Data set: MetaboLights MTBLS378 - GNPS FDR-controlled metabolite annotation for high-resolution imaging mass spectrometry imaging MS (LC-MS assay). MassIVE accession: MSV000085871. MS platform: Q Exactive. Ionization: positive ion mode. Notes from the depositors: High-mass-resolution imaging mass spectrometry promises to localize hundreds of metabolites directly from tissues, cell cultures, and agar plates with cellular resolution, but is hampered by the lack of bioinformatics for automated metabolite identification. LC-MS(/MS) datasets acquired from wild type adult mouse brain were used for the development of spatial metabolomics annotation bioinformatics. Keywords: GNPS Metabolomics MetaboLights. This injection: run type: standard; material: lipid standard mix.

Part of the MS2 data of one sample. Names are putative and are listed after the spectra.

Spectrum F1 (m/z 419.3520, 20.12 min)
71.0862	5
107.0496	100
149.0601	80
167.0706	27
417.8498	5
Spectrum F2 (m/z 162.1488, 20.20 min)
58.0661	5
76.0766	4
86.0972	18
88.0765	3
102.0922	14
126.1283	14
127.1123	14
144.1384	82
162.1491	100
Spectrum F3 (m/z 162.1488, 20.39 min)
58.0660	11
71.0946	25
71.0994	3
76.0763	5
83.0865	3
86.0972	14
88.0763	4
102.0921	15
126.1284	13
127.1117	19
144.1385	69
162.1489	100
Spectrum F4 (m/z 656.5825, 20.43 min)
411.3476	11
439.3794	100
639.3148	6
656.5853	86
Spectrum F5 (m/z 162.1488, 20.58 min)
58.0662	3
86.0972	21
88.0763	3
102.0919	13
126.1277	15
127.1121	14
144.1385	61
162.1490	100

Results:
F1 (419.3520): Ion formula C27H47O3+; adduct and structure open. Possibly formed in the source.
Peaks:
  71.0862: C5H11+
  107.0496: C7H7O+
  149.0601: C9H9O2+
  167.0706: C9H11O3+
F2 (162.1488): Ion formula C8H20NO2+; adduct and structure open.
Peaks:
  58.0661: C3H8N+ (loss of C5H12O2)
  76.0766: C3H10NO+ (loss of C5H10O)
  86.0972: C5H12N+ (loss of C3H8O2)
  88.0765: C4H10NO+ (loss of C4H10O)
  102.0922: C5H12NO+ (loss of C3H8O)
  126.1283: C8H16N+ (loss of 2 H2O)
  127.1123: C8H15O+ (loss of H2O + NH3)
  144.1384: C8H18NO+ (loss of H2O)
  162.1491: C8H20NO2+ (precursor)
F3 (162.1488): Ion formula C8H20NO2+; adduct and structure open.
Peaks:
  58.0660: C3H8N+ (loss of C5H12O2)
  76.0763: C3H10NO+ (loss of C5H10O)
  83.0865: C6H11+ (loss of C2H9NO2)
  86.0972: C5H12N+ (loss of C3H8O2)
  88.0763: C4H10NO+ (loss of C4H10O)
  102.0921: C5H12NO+ (loss of C3H8O)
  126.1284: C8H16N+ (loss of 2 H2O)
  127.1117: C8H15O+ (loss of H2O + NH3)
  144.1385: C8H18NO+ (loss of H2O)
  162.1489: C8H20NO2+ (precursor)
F4 (656.5825): Level 3: TG 36:0 | C39H74O6 | [M+NH4]+.
Peaks:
  411.3476: C25H47O4+
  439.3794: C27H51O4+
  656.5853: C39H78NO6+ (precursor)
F5 (162.1488): Ion formula C8H20NO2+; adduct and structure open.
Peaks:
  58.0662: C3H8N+ (loss of C5H12O2)
  86.0972: C5H12N+ (loss of C3H8O2)
  88.0763: C4H10NO+ (loss of C4H10O)
  102.0919: C5H12NO+ (loss of C3H8O)
  126.1277: C8H16N+ (loss of 2 H2O)
  127.1121: C8H15O+ (loss of H2O + NH3)
  144.1385: C8H18NO+ (loss of H2O)
  162.1490: C8H20NO2+ (precursor)
